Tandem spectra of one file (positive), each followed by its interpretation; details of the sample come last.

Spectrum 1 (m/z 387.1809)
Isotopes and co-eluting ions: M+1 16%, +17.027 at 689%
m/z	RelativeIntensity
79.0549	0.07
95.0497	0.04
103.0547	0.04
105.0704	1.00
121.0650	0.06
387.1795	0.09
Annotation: Ion formula C22H27O6+; adduct and structure open. Estimated probability 0.99. Retention 184 s.
Peak assignments: 79.0549 C6H7+ | 103.0547 C8H7+ | 105.0704 C8H9+ | 121.0650 C8H9O+ | 387.1795 C22H27O6+ (precursor)

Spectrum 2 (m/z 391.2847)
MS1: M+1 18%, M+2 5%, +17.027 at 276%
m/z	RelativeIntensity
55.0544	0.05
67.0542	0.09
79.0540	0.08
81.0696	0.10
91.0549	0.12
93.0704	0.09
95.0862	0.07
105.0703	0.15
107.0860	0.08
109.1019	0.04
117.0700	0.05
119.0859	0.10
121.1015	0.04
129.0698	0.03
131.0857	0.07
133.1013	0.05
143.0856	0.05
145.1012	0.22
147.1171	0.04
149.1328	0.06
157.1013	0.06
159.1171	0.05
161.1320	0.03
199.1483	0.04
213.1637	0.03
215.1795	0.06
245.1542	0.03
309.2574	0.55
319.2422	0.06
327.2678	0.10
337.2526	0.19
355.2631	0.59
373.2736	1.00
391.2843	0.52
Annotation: Level 2: 12-Ketolithocholic acid | C24H38O4 | [M+H]+ | CC(CCC(=O)O)C1CCC2C3CCC4CC(O)CCC4(C)C3CC(=O)C12C. Compound class: Lipids and lipid-like molecules > Steroids and steroid derivatives. Retention 188 s.
Peak assignments: 79.0540 C6H7+ | 81.0696 C6H9+ | 91.0549 C7H7+ | 93.0704 C7H9+ | 95.0862 C7H11+ | 105.0703 C8H9+ | 107.0860 C8H11+ | 109.1019 C8H13+ | 117.0700 C9H9+ | 119.0859 C9H11+ | 121.1015 C9H13+ | 131.0857 C10H11+ | 133.1013 C10H13+ | 143.0856 C11H11+ | 145.1012 C11H13+ | 147.1171 C11H15+ | 149.1328 C11H17+ | 157.1013 C12H13+ | 159.1171 C12H15+ | 161.1320 C12H17+ | 199.1483 C15H19+ | 213.1637 C16H21+ | 215.1795 C16H23+ | 245.1542 C16H21O2+ | 309.2574 C23H33+ (CH6O4 lost) | 319.2422 C24H31+ (H8O4 lost) | 327.2678 C23H35O+ (CH2O2 + H2O lost) | 337.2526 C24H33O+ (3 H2O lost) | 355.2631 C24H35O2+ (2 H2O lost) | 373.2736 C24H37O3+ (H2O lost) | 391.2843 C24H39O4+ (precursor)

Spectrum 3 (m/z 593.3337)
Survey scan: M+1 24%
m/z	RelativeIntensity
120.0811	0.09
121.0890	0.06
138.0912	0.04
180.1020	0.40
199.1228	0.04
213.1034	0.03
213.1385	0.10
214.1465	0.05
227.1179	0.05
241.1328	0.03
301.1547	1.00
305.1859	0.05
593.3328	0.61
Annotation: Ion formula C33H45N4O6+; adduct and structure open. Likely class: Tetrapyrroles and derivatives. Estimated probability 0.92. Retention 188 s.
Peak assignments: 120.0811 C8H10N+ | 180.1020 C10H14NO2+ | 199.1228 C13H15N2+ | 213.1385 C14H17N2+ | 227.1179 C14H15N2O+ | 301.1547 C17H21N2O3+ | 305.1859 C17H25N2O3+ | 593.3328 C33H45N4O6+ (precursor)

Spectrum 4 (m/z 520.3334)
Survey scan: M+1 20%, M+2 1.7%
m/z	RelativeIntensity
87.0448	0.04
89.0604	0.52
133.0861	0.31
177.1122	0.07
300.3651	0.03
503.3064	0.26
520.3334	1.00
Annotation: Putatively undecaethylene glycol (C22H46O12, [M+NH4]+): OCCOCCOCCOCCOCCOCCOCCOCCOCCOCCOCCO. (Organooxygen compounds). Retention 201 s.
Peak assignments: 87.0448 C4H7O2+ | 89.0604 C4H9O2+ (*CCOCCO) | 133.0861 C6H13O3+ (*CCOCCOCCO) | 177.1122 C8H17O4+ (*CCOCCOCCOCCO) | 503.3064 C22H47O12+ (NH3 lost) | 520.3334 C22H50NO12+ (precursor)

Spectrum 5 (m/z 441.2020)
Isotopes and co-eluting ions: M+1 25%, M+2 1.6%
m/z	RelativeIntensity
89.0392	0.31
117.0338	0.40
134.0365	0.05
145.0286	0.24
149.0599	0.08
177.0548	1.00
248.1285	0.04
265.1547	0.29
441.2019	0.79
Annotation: C24H28N2O6, [M+H]+: Diferuloyl putrescine or an isomer (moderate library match). COc1cc(C=CC(=O)NCCCCNC(=O)C=Cc2ccc(O)c(OC)c2)ccc1O. Compound class: Phenols. Retention 205 s.
Peak assignments: 117.0338 C8H5O+ | 145.0286 C9H5O2+ | 149.0599 C9H9O2+ | 177.0548 C10H9O3+ | 248.1285 C14H18NO3+ | 265.1547 C14H21N2O3+ | 441.2019 C24H29N2O6+ (precursor)

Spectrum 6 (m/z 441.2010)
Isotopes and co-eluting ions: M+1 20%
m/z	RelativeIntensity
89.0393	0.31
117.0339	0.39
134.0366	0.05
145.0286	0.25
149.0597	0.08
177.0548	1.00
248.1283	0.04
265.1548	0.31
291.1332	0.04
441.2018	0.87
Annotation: Level 3: C24H28N2O6 | [M+H]+ | Diferuloyl putrescine or isomer | COc1cc(C=CC(=O)NCCCCNC(=O)C=Cc2ccc(O)c(OC)c2)ccc1O. Compound class: Phenols. Retention 209 s.
Peak assignments: 117.0339 C8H5O+ | 145.0286 C9H5O2+ | 149.0597 C9H9O2+ | 177.0548 C10H9O3+ | 248.1283 C14H18NO3+ | 265.1548 C14H21N2O3+ | 291.1332 C15H19N2O4+ | 441.2018 C24H29N2O6+ (precursor)

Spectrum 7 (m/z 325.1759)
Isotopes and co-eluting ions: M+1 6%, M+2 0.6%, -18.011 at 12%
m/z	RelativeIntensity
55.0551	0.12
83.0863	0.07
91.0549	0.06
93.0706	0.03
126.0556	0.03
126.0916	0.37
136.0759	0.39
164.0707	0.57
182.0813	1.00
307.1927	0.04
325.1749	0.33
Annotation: Best ion formula, uncertain: C16H25N2O5+. This ion alone may not settle the call. Estimated probability 0.65. Retention 217 s.
Peak assignments: 55.0551 C4H7+ | 83.0863 C6H11+ | 91.0549 C7H7+ | 126.0916 C7H12NO+ | 136.0759 C8H10NO+ | 164.0707 C9H10NO2+ | 182.0813 C9H12NO3+ | 325.1749 C16H25N2O5+ (precursor)

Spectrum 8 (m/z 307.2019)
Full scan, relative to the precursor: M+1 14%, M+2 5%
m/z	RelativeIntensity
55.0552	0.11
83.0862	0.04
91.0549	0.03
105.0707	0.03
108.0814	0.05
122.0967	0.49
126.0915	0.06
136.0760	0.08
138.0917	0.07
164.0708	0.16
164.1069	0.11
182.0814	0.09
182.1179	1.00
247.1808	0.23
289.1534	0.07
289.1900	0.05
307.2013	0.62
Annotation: Best ion formula, uncertain: C17H27N2O3+. Estimated probability 0.51. Retention 222 s.
Peak assignments: 55.0552 C4H7+ | 108.0814 C7H10N+ | 122.0967 C8H12N+ | 126.0915 C7H12NO+ | 136.0760 C8H10NO+ | 138.0917 C8H12NO+ | 164.0708 C9H10NO2+ | 164.1069 C10H14NO+ | 182.0814 C9H12NO3+ | 182.1179 C10H16NO2+ | 247.1808 C15H23N2O+ (C2H4O2 lost) | 289.1900 C17H25N2O2+ (H2O lost) | 307.2013 C17H27N2O3+ (precursor)

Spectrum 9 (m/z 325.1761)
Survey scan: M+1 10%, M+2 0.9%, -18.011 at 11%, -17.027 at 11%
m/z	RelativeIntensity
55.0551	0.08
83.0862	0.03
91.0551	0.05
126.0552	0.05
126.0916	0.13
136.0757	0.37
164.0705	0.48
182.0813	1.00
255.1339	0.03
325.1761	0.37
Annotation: Ion formula C16H25N2O5+; adduct and structure open. This ion alone may not settle the call. Estimated probability 0.91. Retention 234 s.
Peak assignments: 55.0551 C4H7+ | 91.0551 C7H7+ | 126.0552 C6H8NO2+ | 126.0916 C7H12NO+ | 136.0757 C8H10NO+ | 164.0705 C9H10NO2+ | 182.0813 C9H12NO3+ | 325.1761 C16H25N2O5+ (precursor)

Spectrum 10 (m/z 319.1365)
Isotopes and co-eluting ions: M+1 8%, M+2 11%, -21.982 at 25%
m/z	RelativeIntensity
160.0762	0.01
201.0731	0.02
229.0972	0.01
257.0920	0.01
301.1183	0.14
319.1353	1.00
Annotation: Not annotated. Retention 297 s.

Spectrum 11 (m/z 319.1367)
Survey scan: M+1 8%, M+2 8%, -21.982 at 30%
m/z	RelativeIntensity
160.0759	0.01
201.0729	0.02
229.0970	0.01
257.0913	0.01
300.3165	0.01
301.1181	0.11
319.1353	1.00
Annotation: No annotation. Retention 301 s.

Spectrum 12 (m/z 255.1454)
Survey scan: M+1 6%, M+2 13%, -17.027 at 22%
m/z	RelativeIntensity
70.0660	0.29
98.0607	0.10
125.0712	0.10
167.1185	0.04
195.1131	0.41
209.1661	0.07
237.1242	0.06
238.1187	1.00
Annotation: C11H19N4O3+; most likely C11H18N4O3 as [M+H]+. No structure assigned. Estimated probability 0.81. Retention 303 s.
Peak assignments: 70.0660 C4H8N+ | 98.0607 C5H8NO+ | 125.0712 C6H9N2O+ | 167.1185 C9H15N2O+ (C2H4N2O2 lost) | 195.1131 C10H15N2O2+ (CH4N2O lost) | 238.1187 C11H16N3O3+ (NH3 lost)
Ranked candidates for C11H18N4O3 [M+H]+: NC(=O)NCCCC1NC(=O)C2CCCN2C1=O (in silico) 0.20 | other 0.80

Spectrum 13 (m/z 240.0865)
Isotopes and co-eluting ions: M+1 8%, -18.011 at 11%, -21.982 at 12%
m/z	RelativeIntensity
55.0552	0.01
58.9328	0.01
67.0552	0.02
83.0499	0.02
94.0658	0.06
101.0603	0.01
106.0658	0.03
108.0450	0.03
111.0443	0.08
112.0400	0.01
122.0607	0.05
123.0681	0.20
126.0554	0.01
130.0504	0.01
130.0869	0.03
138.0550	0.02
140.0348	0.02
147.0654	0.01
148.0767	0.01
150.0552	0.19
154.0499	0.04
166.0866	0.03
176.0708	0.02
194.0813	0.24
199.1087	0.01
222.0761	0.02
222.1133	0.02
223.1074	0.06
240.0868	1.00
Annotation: C11H14NO5+; most likely C11H13NO5 as [M+H]+. No structure assigned. Estimated probability 0.80. Retention 324 s.
Peak assignments: 67.0552 C5H7+ | 83.0499 C5H7O+ | 94.0658 C6H8N+ | 106.0658 C7H8N+ | 108.0450 C6H6NO+ | 111.0443 C6H7O2+ | 122.0607 C7H8NO+ | 123.0681 C7H9NO+• | 126.0554 C6H8NO2+ | 138.0550 C7H8NO2+ | 140.0348 C6H6NO3+ | 147.0654 C6H11O4+ (C5H3NO lost) | 150.0552 C8H8NO2+ (C3H6O3 lost) | 154.0499 C7H8NO3+ (C4H6O2 lost) | 166.0866 C9H12NO2+ (C2H2O3 lost) | 176.0708 C10H10NO2+ (CH2O2 + H2O lost) | 194.0813 C10H12NO3+ (CH2O2 lost) | 222.0761 C11H12NO4+ (H2O lost) | 240.0868 C11H14NO5+ (precursor)

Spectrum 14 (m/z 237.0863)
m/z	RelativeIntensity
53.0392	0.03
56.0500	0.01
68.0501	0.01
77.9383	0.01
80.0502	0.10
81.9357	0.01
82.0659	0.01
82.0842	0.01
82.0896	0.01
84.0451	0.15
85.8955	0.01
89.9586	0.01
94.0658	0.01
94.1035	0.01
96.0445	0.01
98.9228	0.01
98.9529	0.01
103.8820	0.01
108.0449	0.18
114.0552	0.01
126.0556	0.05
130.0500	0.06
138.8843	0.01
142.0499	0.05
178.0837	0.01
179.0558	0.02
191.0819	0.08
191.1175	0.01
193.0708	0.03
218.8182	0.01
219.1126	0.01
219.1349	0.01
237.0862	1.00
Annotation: Ion formula C11H13N2O4+; adduct and structure open. Likely class: Carboxylic acids and derivatives. Estimated probability 0.99. Retention 327 s.
Peak assignments: 53.0392 C4H5+ | 68.0501 C4H6N+ | 80.0502 C5H6N+ | 82.0659 C5H8N+ | 84.0451 C4H6NO+ | 96.0445 C5H6NO+ | 108.0449 C6H6NO+ | 114.0552 C5H8NO2+ | 126.0556 C6H8NO2+ | 130.0500 C5H8NO3+ | 142.0499 C6H8NO3+ (C5H5NO lost) | 191.0819 C10H11N2O2+ (CH2O2 lost) | 237.0862 C11H13N2O4+ (precursor)

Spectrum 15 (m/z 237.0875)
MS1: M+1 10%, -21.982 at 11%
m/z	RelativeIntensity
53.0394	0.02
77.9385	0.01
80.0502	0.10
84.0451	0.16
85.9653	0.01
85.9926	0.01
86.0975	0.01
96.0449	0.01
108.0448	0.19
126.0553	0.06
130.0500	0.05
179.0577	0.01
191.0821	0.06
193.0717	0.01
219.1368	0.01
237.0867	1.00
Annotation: Ion formula C11H13N2O4+; adduct and structure open. Likely class: Carboxylic acids and derivatives. Estimated probability 0.99. Retention 335 s.
Peak assignments: 53.0394 C4H5+ | 80.0502 C5H6N+ | 84.0451 C4H6NO+ | 96.0449 C5H6NO+ | 108.0448 C6H6NO+ | 126.0553 C6H8NO2+ | 130.0500 C5H8NO3+ | 191.0821 C10H11N2O2+ (CH2O2 lost) | 237.0867 C11H13N2O4+ (precursor)

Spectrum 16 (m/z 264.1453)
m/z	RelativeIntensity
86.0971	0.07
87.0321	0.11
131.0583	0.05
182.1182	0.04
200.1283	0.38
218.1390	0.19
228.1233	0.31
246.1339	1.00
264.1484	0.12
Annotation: C11H22NO6+; most likely C11H21NO6 as [M+H]+. No structure assigned. Likely class: Carboxylic acids and derivatives. Estimated probability 0.96. Retention 340 s.
Peak assignments: 86.0971 C5H12N+ | 182.1182 C10H16NO2+ (CH6O4 lost) | 200.1283 C10H18NO3+ (CH2O2 + H2O lost) | 218.1390 C10H20NO4+ (CH2O2 lost) | 228.1233 C11H18NO4+ (2 H2O lost) | 246.1339 C11H20NO5+ (H2O lost)
Ranked candidates for C11H21NO6 [M+H]+: CC(C)CC(NCC(=O)C(O)C(O)CO)C(=O)O 0.18 | CC(C)CC(NCC1(O)OCC(O)C1O)C(=O)O (in silico) 0.06 | other 0.76

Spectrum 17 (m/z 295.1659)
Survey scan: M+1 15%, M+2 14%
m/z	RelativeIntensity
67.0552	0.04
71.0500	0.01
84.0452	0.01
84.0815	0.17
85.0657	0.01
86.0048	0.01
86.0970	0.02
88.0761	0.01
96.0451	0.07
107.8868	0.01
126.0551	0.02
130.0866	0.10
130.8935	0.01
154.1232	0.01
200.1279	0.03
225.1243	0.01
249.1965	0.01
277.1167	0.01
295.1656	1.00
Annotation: Ion formula C15H23N2O4+; adduct and structure open. Likely class: Carboxylic acids and derivatives. Estimated probability 0.92. Retention 340 s.
Peak assignments: 67.0552 C5H7+ | 84.0815 C5H10N+ | 85.0657 C5H9O+ | 86.0970 C5H12N+ | 88.0761 C4H10NO+ | 96.0451 C5H6NO+ | 126.0551 C6H8NO2+ | 130.0866 C6H12NO2+ | 200.1279 C10H18NO3+ (C5H5NO lost) | 225.1243 C11H17N2O3+ (C4H6O lost) | 295.1656 C15H23N2O4+ (precursor)

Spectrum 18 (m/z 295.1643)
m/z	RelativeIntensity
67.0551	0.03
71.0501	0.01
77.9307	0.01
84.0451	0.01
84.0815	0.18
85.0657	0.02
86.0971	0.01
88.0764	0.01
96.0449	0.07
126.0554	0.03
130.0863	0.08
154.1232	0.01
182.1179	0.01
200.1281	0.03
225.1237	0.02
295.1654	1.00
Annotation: Ion formula C15H23N2O4+; adduct and structure open. Likely class: Carboxylic acids and derivatives. Estimated probability 0.92. Retention 343 s.
Peak assignments: 67.0551 C5H7+ | 84.0815 C5H10N+ | 85.0657 C5H9O+ | 88.0764 C4H10NO+ | 96.0449 C5H6NO+ | 126.0554 C6H8NO2+ | 130.0863 C6H12NO2+ | 200.1281 C10H18NO3+ (C5H5NO lost) | 225.1237 C11H17N2O3+ (C4H6O lost) | 295.1654 C15H23N2O4+ (precursor)

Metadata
Organism or sample type: Homo sapiens
Instrument: Thermo Q Exactive HF hybrid Orbitrap
Clinical group: not peanut allergic (tolerant)
Material: feces
Sample: chromatography: HILIC; SeQuant ZIC-pHILIC (150 x 2.1 mm,5um); allergic infant: Tolerant 8 yrs
Study: Stool global metabolite levels in peanut allergy (Part 2)
Accession: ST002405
